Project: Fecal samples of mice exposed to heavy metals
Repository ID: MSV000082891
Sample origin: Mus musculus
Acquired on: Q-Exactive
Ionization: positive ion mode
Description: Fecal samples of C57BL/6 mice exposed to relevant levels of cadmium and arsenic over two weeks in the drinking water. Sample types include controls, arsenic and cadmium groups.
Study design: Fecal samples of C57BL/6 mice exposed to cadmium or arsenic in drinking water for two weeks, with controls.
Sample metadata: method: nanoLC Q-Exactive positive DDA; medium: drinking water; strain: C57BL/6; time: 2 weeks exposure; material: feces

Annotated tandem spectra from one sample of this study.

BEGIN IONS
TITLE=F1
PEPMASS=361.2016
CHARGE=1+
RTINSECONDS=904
95.0862 42 C7H11+
123.0445 100 C7H7O2+
201.0921 54 C13H13O2+
203.1438 58 C14H19O+
221.1541 41 C14H21O2+
297.1857 44 C20H25O2+ (loss of CH2O2 + H2O)
307.1711 35 C21H23O2+ (loss of 3 H2O)
325.1818 64 C21H25O3+ (loss of 2 H2O)
343.1914 80 C21H27O4+ (loss of H2O)
361.2021 32 C21H29O5+ (precursor)
END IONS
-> The ion is C21H29O5+. Likely class: Prenol lipids. Estimated probability 1.00.

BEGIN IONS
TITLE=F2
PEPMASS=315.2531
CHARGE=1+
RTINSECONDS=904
67.0551 49 C5H7+
81.0706 99 C6H9+
95.0861 100 C7H11+
109.1017 71 C8H13+
121.1017 32 C9H13+
123.1173 38 C9H15+
135.1172 26 C10H15+
161.1329 20 C12H17+
261.2220 32 C18H29O+ (loss of 3 H2O)
279.2326 43 C18H31O2+ (loss of 2 H2O)
END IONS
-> Likely formula C18H34O4 ([M+H]+, ion C18H35O4+). Estimated probability 0.81.
Chance of each structure for C18H34O4 [M+H]+: 18-hydroxy-(9,10)-epoxy-octadecanoate, O=C(O)CCCCCCCC1OC1CCCCCCCCO, p=10%; other, p=90%

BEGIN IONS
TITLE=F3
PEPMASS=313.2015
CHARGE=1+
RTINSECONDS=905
81.0707 67 C6H9+
83.0863 59 C6H11+
93.0706 74 C7H9+
95.0862 100 C7H11+
107.0862 63 C8H11+
109.1018 57 C8H13+
121.1017 83 C9H13+
135.1172 80 C10H15+
149.1329 59 C11H17+
277.2170 78
END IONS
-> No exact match. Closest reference: 1,5,9-trihydroxy-5,7,7-trimethyl-4,5a,6,8,8a,9-hexahydro-1H-azuleno[5,6-c]furan-3-one, CC1(C)CC2C(O)C3=C(CC(C)(O)C2C1)C(=O)OC3O ([M+H]+ 283.1540), shifted by +30.0470 (+C2H6). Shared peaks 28, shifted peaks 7. That gives C17H28O5 ([M+H]+). The scaffold is a hypothesis.

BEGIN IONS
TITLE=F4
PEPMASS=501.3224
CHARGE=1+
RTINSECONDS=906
109.1018 35 C8H13+
135.1172 30 C10H15+
149.0965 100 C10H13O+
175.1487 70 C13H19+
185.1331 43 C14H17+
187.1487 36 C14H19+
199.1487 35 C15H19+
233.1542 46 C15H21O2+
437.3069 31 C29H41O3+ (loss of CH2O2 + H2O)
455.3172 30 C29H43O4+ (loss of CH2O2)
END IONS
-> The ion is C30H45O6+. Likely class: Prenol lipids. Estimated probability 1.00.

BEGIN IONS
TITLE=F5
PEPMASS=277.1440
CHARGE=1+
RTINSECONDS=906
93.0706 17 C7H9+
121.1017 18 C9H13+
135.1173 18 C10H15+
165.0915 23 C10H13O2+
189.0916 15 C12H13O2+ (loss of C4H8O2)
215.1072 21 C14H15O2+ (loss of C2H6O2)
217.1230 17 C14H17O2+ (loss of C2H4O2)
231.1385 100 C15H19O2+ (loss of CH2O2)
241.1230 34 C16H17O2+ (loss of 2 H2O)
259.1336 71 C16H19O3+ (loss of H2O)
END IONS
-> The ion is C16H21O4+. Estimated probability 0.99.

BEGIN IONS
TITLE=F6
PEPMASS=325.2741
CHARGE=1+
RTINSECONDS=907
81.0707 59 C6H9+
95.0862 94 C7H11+
109.1018 74 C8H13+
121.1017 91 C9H13+
123.0810 65 C8H11O+
123.1174 74 C9H15+
151.0758 79 C9H11O2+
152.0791 63
203.1800 54
289.2534 100 C20H33O+ (loss of 2 H2O)
END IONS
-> Likely formula C20H36O3 ([M+H]+, ion C20H37O3+). Estimated probability 0.83.

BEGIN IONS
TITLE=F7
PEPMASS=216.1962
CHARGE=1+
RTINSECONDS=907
57.0345 100 C3H5O+
81.0707 15 C6H9+
95.0861 14 C7H11+
111.0446 54
123.1173 23 C9H15+ (loss of C3H11NO2)
155.0706 43
163.1487 12 C12H19+ (loss of 2 H2O + NH3)
173.0813 54
181.1592 67 C12H21O+ (loss of H2O + NH3)
199.1696 29 C12H23O2+ (loss of NH3)
END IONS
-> Likely formula C12H22O2 ([M+NH4]+, ion C12H26NO2+). Estimated probability 0.98.

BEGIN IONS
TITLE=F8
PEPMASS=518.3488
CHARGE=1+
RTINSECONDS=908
149.0966 100 C10H13O+
175.1488 64 C13H19+
185.1333 32 C14H17+
221.1541 34 C14H21O2+
233.1542 46 C15H21O2+
419.2969 40 C29H39O2+ (loss of CH9NO4)
437.3072 83 C29H41O3+ (loss of CH7NO3)
455.3169 100 C29H43O4+ (loss of CH5NO2)
465.3015 36 C30H41O4+ (loss of 2 H2O + NH3)
483.3126 63 C30H43O5+ (loss of H2O + NH3)
END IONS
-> The ion is C30H48NO6+. Estimated probability 0.99.

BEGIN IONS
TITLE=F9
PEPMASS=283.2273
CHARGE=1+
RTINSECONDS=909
81.0707 43 C6H9+
89.0605 43
95.0862 50 C7H11+
109.1018 36 C8H13+
121.1018 43 C9H13+
133.1017 34 C10H13+
229.1953 31 C17H25+ (loss of 3 H2O)
247.1701 31
247.2064 51 C17H27O+ (loss of 2 H2O)
265.2171 100 C17H29O2+ (loss of H2O)
END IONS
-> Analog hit: FA 18:2;O3 | [M+H-H2O]+ | delta -27.9949 | -CO. 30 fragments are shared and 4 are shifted. That gives C17H31O3+. The scaffold is a hypothesis.

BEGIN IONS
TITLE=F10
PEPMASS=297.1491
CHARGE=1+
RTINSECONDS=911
81.0707 41 C6H9+
95.0862 34 C7H11+
99.0811 72 C6H11O+
109.1017 29 C8H13+
211.0762 31 C14H11O2+ (loss of C5H10O)
237.0916 100 C16H13O2+ (loss of C3H8O)
261.1855 18
279.1388 63 C19H19O2+ (loss of H2O)
279.2325 30
297.1493 90 C19H21O3+ (precursor)
END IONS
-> The ion is C19H21O3+. Estimated probability 0.99.

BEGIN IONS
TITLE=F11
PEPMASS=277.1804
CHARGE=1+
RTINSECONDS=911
93.0705 13 C7H9+
135.1174 11 C10H15+
165.0915 21 C10H13O2+
189.0917 14 C12H13O2+ (loss of C5H12O)
215.1071 20 C14H15O2+ (loss of C3H10O)
217.1220 16
231.1383 100 C15H19O2+ (loss of C2H6O)
241.1227 32
259.1335 66
277.1804 18 C17H25O3+ (precursor)
END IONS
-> The ion is C17H25O3+. Estimated probability 1.00.

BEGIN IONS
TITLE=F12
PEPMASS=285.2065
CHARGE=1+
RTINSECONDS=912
69.0708 93 C5H9+
81.0707 50 C6H9+
83.0863 57 C6H11+
95.0863 66 C7H11+
97.1019 57 C7H13+
109.1018 86 C8H13+
111.1173 69 C8H15+
155.1070 47
203.1799 75 C15H23+ (loss of CH6O4)
221.1906 100 C15H25O+ (loss of CH2O2 + H2O)
END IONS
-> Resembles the [M+H]+ spectrum of Neodihydroprotolichesterinic acid (CC1C(=O)OC(CCCCCCCCCC(C)(C)C)C1C(=O)O, m/z 327.2530); the precursor differs by -C3H6. 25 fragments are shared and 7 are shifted. Likely C16H28O4, observed as [M+H]+. Treat the relationship as a lead only.

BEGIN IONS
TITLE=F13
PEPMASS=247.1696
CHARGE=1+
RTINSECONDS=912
95.0862 45 C7H11+
105.0707 47 C8H9+
119.0862 53 C9H11+
131.0863 39 C10H11+
133.1016 50 C10H13+
145.1019 44 C11H13+
187.1484 45 C14H19+ (loss of C2H4O2)
211.1491 41 C16H19+ (loss of 2 H2O)
229.1602 44 C16H21O+ (loss of H2O)
247.1700 100 C16H23O2+ (precursor)
END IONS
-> The ion is C16H23O2+. May be an in-source fragment. Estimated probability 1.00.

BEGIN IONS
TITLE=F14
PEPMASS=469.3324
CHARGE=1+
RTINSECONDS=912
95.0862 100 C7H11+
107.0861 48 C8H11+
109.1018 66 C8H13+
119.0862 48 C9H11+
121.1015 51 C9H13+
133.1015 47 C10H13+
149.1329 50 C11H17+
159.1173 71 C12H15+
161.1329 56 C12H17+
189.1643 72 C14H21+
END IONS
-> The ion is C30H45O4+. Likely class: Prenol lipids. Estimated probability 1.00.

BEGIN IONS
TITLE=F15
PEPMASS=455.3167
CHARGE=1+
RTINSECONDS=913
95.0861 100 C7H11+
109.1017 59 C8H13+
119.0860 67 C9H11+
121.1019 64 C9H13+
133.1014 55 C10H13+
159.1175 67 C12H15+
171.1174 58 C13H15+
173.1334 62 C13H17+
175.1487 66 C13H19+
187.1490 78 C14H19+
END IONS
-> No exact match. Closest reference: Asiatic Acid, CC1CCC2(C(=O)O)CCC3(C)C(=CCC4C5(C)CC(O)C(O)C(C)(CO)C5CCC43C)C2C1C ([M+H-H2O]+ 471.3469), shifted by -16.0313 (-CH4). 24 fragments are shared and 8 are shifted. That gives C29H43O4+. The scaffold is a hypothesis.

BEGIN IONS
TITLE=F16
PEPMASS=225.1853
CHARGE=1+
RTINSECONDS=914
69.0708 59 C5H9+
81.0707 47 C6H9+
83.0864 38 C6H11+
95.0862 68 C7H11+
97.1019 41 C7H13+
109.1017 77 C8H13+
123.1174 44 C9H15+
133.1017 43
189.1645 100 C14H21+ (loss of 2 H2O)
207.1749 51 C14H23O+ (loss of H2O)
END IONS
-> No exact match. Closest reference: 5-hydroxyculmorin, CC1(C)C(O)CCC2(C)C3C(O)CC2(C)C(O)C31 ([M+H-H2O]+ 237.1849), shifted by -12.0000 (-C). 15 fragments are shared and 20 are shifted. Ion formula C14H25O2+. The link is tentative.

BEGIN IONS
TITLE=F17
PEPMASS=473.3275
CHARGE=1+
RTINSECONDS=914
95.0862 51 C7H11+
145.1019 56 C11H13+
147.1172 47 C11H15+
149.1329 60 C11H17+
159.1172 49 C12H15+
161.1331 47 C12H17+
173.1330 79 C13H17+
175.1486 100 C13H19+
187.1487 73 C14H19+
191.1436 54 C13H19O+
END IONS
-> Level 3: related to the [M+H]+ ion of ilexgeninA, CC1CCC2(C(=O)O)CCC3(C)C(=CCC4C5(C)CCC(O)C(C)(C(=O)O)C5CCC43C)C2C1(C)O, with -CH2O (-30.0106 Da). 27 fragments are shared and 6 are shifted. So [M+H]+ of C29H44O5. The formula is firmer than the structure.

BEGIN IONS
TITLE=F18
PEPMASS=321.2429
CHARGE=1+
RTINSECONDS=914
81.0707 56 C6H9+
95.0498 62 C6H7O+
95.0862 71 C7H11+
107.0861 82 C8H11+
109.1017 94 C8H13+
121.1016 55 C9H13+
135.1172 97 C10H15+
175.1489 57 C13H19+
275.2371 50 C19H31O+ (loss of CH2O2)
303.2331 100 C20H31O2+ (loss of H2O)
END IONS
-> Likely formula C20H32O3 ([M+H]+, ion C20H33O3+). Estimated probability 0.76.

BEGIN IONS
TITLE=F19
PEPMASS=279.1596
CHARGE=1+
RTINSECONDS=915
57.0709 15
67.0552 7 C5H7+
69.0708 4 C5H9+
81.0707 12 C6H9+
95.0862 11 C7H11+
107.0860 4
109.1018 9 C8H13+
121.1014 4 C9H13+
123.1173 5 C9H15+
149.0238 100 C8H5O3+
END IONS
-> C16H22O4, [M+H]+: Dibutyl phthalate or an isomer (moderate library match). CCCCOC(=O)c1ccccc1C(=O)OCCCC. Compound class: Benzenoids > Benzene and substituted derivatives.

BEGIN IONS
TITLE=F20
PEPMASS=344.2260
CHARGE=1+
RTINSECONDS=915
75.0271 100 C3H7S+
81.0707 25 C6H9+
83.0862 12 C6H11+
89.0604 16
92.0536 32 C3H10NS+
95.0862 30 C7H11+
109.1017 39 C8H13+
189.1642 59 C14H21+
207.1749 85 C14H23O+
298.2207 33 C17H32NOS+ (loss of CH2O2)
END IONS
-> Likely formula C18H33NO3S ([M+H]+, ion C18H34NO3S+). Estimated probability 0.93.
